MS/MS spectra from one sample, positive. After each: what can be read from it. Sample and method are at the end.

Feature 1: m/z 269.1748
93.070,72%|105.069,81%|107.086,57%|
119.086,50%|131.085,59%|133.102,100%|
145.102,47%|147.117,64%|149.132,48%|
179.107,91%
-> The ion is C15H25O4+. (p = 1.00). RT = 202 s.
Fragment ions: m/z 93.070 C7H9+ | m/z 105.069 C8H9+ | m/z 107.086 C8H11+ | m/z 119.086 C9H11+ | m/z 131.085 C10H11+ | m/z 133.102 C10H13+ | m/z 145.102 C11H13+ | m/z 147.117 C11H15+ | m/z 149.132 C11H17+ | m/z 179.107 C11H15O2+
Ranked candidates for C15H24O4 [M+H]+: Deoxydihydro-artemisinin, CC1CCC2C(C)C(O)OC3OC4(C)CCC1C32O4: 0.06 | CC1CCC2C(C)COC3OC4(C)CCC1C32OO4: 0.04 | something else: 0.90

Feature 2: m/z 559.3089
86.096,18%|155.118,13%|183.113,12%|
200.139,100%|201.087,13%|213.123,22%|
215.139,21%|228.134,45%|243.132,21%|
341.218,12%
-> C24H43N6O9+; most likely C24H42N6O9 as [M+H]+. No structure assigned. (p = 0.91). RT = 211 s.
Fragment ions: m/z 86.096 C5H12N+ | m/z 155.118 C8H15N2O+ | m/z 183.113 C9H15N2O2+ | m/z 200.139 C9H18N3O2+ | m/z 213.123 C10H17N2O3+ | m/z 215.139 C10H19N2O3+ | m/z 228.134 C10H18N3O3+ | m/z 243.132 C9H17N5O3+•

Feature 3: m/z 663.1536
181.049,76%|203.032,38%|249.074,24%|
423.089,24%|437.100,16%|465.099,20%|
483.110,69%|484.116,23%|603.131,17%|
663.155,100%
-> C28H32NaO17+; most likely C28H32O17 as [M+Na]+. No structure assigned. (p = 0.93). RT = 242 s.
Fragment ions: m/z 181.049 C9H9O4+ | m/z 203.032 C9H8NaO4+ | m/z 249.074 C11H14NaO5+ | m/z 423.089 C17H20NaO11+ | m/z 465.099 C19H22NaO12+ | m/z 483.110 C19H24NaO13+ | m/z 603.131 C26H28NaO15+ | m/z 663.155 C28H32NaO17+ precursor

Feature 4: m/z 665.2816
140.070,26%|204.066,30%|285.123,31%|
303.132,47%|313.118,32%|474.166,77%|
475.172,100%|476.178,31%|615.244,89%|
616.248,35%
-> C34H41N4O10+; most likely C34H40N4O10 as [M+H]+. No structure assigned. (p = 0.91). RT = 247 s.
Fragment ions: m/z 140.070 C7H10NO2+ | m/z 204.066 C11H10NO3+ | m/z 285.123 C16H17N2O3+ | m/z 303.132 C13H21NO7+• | m/z 313.118 C17H17N2O4+ | m/z 474.166 C26H24N3O6+ | m/z 475.172 C23H27N2O9+ | m/z 615.244 C33H35N4O8+

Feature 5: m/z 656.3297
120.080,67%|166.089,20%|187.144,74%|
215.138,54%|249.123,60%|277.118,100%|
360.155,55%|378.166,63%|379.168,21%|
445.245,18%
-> C33H46N5O9+; most likely C33H45N5O9 as [M+H]+. No structure assigned. (p = 0.97). RT = 255 s.
Fragment ions: m/z 120.080 C8H10N+ | m/z 187.144 C9H19N2O2+ | m/z 215.138 C10H19N2O3+ | m/z 249.123 C13H17N2O3+ | m/z 277.118 C14H17N2O4+ | m/z 360.155 C18H22N3O5+ | m/z 378.166 C18H24N3O6+
Ranked candidates for C33H45N5O9 [M+H]+: CCC(C)C(NC(=O)C(NC(=O)C(CCC(=O)O)NC(=O)C(N)Cc1ccccc1)C(C)O)C(=O)NC(Cc1ccccc1)C(=O)O (in silico): 0.12 | CC(C)CC(NC(=O)C(NC(=O)C(CCC(=O)O)NC(=O)C(N)Cc1ccccc1)C(C)O)C(=O)NC(Cc1ccccc1)C(=O)O (in silico): 0.07 | something else: 0.81

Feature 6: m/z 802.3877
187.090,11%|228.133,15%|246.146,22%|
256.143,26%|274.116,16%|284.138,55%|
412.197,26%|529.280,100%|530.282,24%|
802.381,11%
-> C40H52N9O9+; most likely C40H51N9O9 as [M+H]+. No structure assigned. (p = 0.90). RT = 264 s.
Fragment ions: m/z 228.133 C8H16N6O2+• | m/z 274.116 C10H12N9O+ | m/z 284.138 C16H18N3O2+ | m/z 802.381 C40H52N9O9+ precursor
Ranked candidates for C40H51N9O9 [M+H]+: CC(C)C(NC(=O)C(CCC(N)=O)NC(=O)C(Cc1c[nH]c2ccccc12)NC(=O)C1CCCN1C(=O)C(Cc1c[nH]c2ccccc12)NC(=O)C(N)CO)C(=O)O (in silico): 0.18 | something else: 0.82

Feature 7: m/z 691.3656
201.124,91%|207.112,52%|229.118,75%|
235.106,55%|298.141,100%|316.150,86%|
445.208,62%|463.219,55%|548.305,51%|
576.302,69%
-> C33H51N6O10+; most likely C33H50N6O10 as [M+H]+. No structure assigned. (p = 0.99). RT = 265 s.
Fragment ions: m/z 201.124 C9H17N2O3+ | m/z 207.112 C9H13N5O+• | m/z 229.118 C10H17N2O4+ | m/z 235.106 C10H13N5O2+• | m/z 316.150 C13H22N3O6+ | m/z 463.219 C22H31N4O7+ | m/z 548.305 C24H44N4O10+• | m/z 576.302 C28H42N5O8+
Ranked candidates for C33H50N6O10 [M+H]+: CCC(C)C(NC(=O)C(Cc1ccccc1)NC(=O)C(CO)NC(=O)C(CC(C)C)NC(=O)C(N)CC(=O)O)C(=O)N1CCCC1C(=O)O (in silico): 0.07 | CCC(C)C(NC(=O)C(N)CC(=O)O)C(=O)NC(CO)C(=O)NC(Cc1ccccc1)C(=O)NC(C(=O)N1CCCC1C(=O)O)C(C)CC (in silico): 0.04 | something else: 0.89

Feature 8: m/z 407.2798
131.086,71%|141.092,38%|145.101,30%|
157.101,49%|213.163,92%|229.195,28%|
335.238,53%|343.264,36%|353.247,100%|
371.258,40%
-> C24H39O5+; most likely C24H38O5 as [M+H]+. No structure assigned. (p = 0.87). RT = 328 s.
Fragment ions: m/z 131.086 C10H11+ | m/z 141.092 C8H13O2+ | m/z 145.101 C11H13+ | m/z 157.101 C12H13+ | m/z 213.163 C16H21+ | m/z 229.195 C17H25+ | m/z 335.238 C24H31O+ | m/z 343.264 C23H35O2+ | m/z 353.247 C24H33O2+ | m/z 371.258 C24H35O3+
Ranked candidates for C24H38O5 [M+H]+: CC(CCC(=O)O)C1CCC2C3C(=CC(O)C12C)C1(C)CCC(O)CC1CC3O: 0.10 | 3alpha,12beta-Dihydroxy-11-oxo-5beta-cholan-24-oic Acid, CC(CCC(=O)O)C1CCC2C3CCC4CC(O)CCC4(C)C3C(=O)C(O)C12C: 0.06 | CC(CCC(=O)O)C1CCC2C3C(O)CC4CC(O)CCC4(C)C3C(=O)CC12C: 0.03 | something else: 0.81

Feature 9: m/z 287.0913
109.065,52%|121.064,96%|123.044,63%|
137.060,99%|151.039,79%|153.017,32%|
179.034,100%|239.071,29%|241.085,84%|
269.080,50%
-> C16H15O5+; most likely C16H14O5 as [M+H]+. No structure assigned. (p = 0.98). RT = 328 s.
Fragment ions: m/z 109.065 C7H9O+ | m/z 121.064 C8H9O+ | m/z 123.044 C7H7O2+ | m/z 137.060 C8H9O2+ | m/z 151.039 C8H7O3+ | m/z 179.034 C9H7O4+ | m/z 241.085 C15H13O3+ | m/z 269.080 C16H13O4+
Ranked candidates for C16H14O5 [M+H]+: 2,3-dihydrobiochanin A, COc1ccc(C2COc3cc(O)cc(O)c3C2=O)cc1: 0.47 | something else: 0.53

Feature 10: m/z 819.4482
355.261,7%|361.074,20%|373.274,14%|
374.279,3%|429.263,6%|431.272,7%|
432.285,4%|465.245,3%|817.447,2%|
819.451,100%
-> C42H68NaO14+; most likely C42H68O14 as [M+Na]+. No structure assigned. (p = 0.94). RT = 342 s.
Fragment ions: m/z 355.261 C22H36NaO2+ | m/z 361.074 C12H18NaO11+ | m/z 373.274 C24H37O3+ | m/z 429.263 C26H37O5+ | m/z 465.245 C23H38NaO8+
Ranked candidates for C42H68O14 [M+Na]+: Soyasaponin III, CC1(C)CC(O)C2(C)CCC3(C)C(=CCC4C5(C)CCC(OC6OC(C(=O)O)C(O)C(O)C6OC6OC(CO)C(O)C(O)C6O)C(C)(CO)C5CCC43C)C2C1: 0.45 | CC1(C)CC2C3=CCC4C5(C)CCC(OC6OC(C(=O)O)C(O)C(O)C6OC6OC(CO)C(O)C(O)C6O)C(C)(CO)C5CCC4(C)C3(C)CCC2(C)CC1O: 0.07 | CC1(C)CCC2(C(=O)O)CCC3(C)C(CCC4C5(C)CCCC(C)(OC6OC(C(=O)O)C(O)C(O)C6OC6OC(CO)C(O)C(O)C6O)C5CCC43C)C2(C)C1: 0.05 | something else: 0.43

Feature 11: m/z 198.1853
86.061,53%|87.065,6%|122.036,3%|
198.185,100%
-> C12H24NO+; most likely C12H23NO as [M+H]+. No structure assigned. (p = 0.90). RT = 365 s.
Fragment ions: m/z 86.061 C4H8NO+ | m/z 198.185 C12H24NO+ precursor
Ranked candidates for C12H23NO [M+H]+: Azacyclotridecan-2-one, O=C1CCCCCCCCCCCN1: 0.27 | something else: 0.73

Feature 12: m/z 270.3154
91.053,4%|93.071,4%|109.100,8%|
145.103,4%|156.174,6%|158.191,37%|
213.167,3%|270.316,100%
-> The ion is C18H40N+. Likely class: Organonitrogen compounds. (p = 0.98). RT = 384 s.
Fragment ions: m/z 156.174 C10H22N+ | m/z 158.191 C10H24N+ | m/z 270.316 C18H40N+ precursor

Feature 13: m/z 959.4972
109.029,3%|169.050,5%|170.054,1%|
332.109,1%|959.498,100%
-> C49H76NaO17+; most likely C49H76O17 as [M+Na]+. No structure assigned. Another ion of the same compound would help confirm this. (p = 0.90). RT = 412 s.
Fragment ions: m/z 109.029 C6H5O2+ | m/z 169.050 C8H9O4+ | m/z 332.109 C14H20O9+• | m/z 959.498 C49H76NaO17+ precursor

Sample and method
Species: Acinonyx jubatus
Acquired on: maXis
Preparation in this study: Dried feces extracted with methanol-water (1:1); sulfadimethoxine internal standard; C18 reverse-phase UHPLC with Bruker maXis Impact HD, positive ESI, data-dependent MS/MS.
Sample metadata: material: feces; method: C18 positive ESI maXis; treatment: original diet (Special Beef); health: healthy
Title: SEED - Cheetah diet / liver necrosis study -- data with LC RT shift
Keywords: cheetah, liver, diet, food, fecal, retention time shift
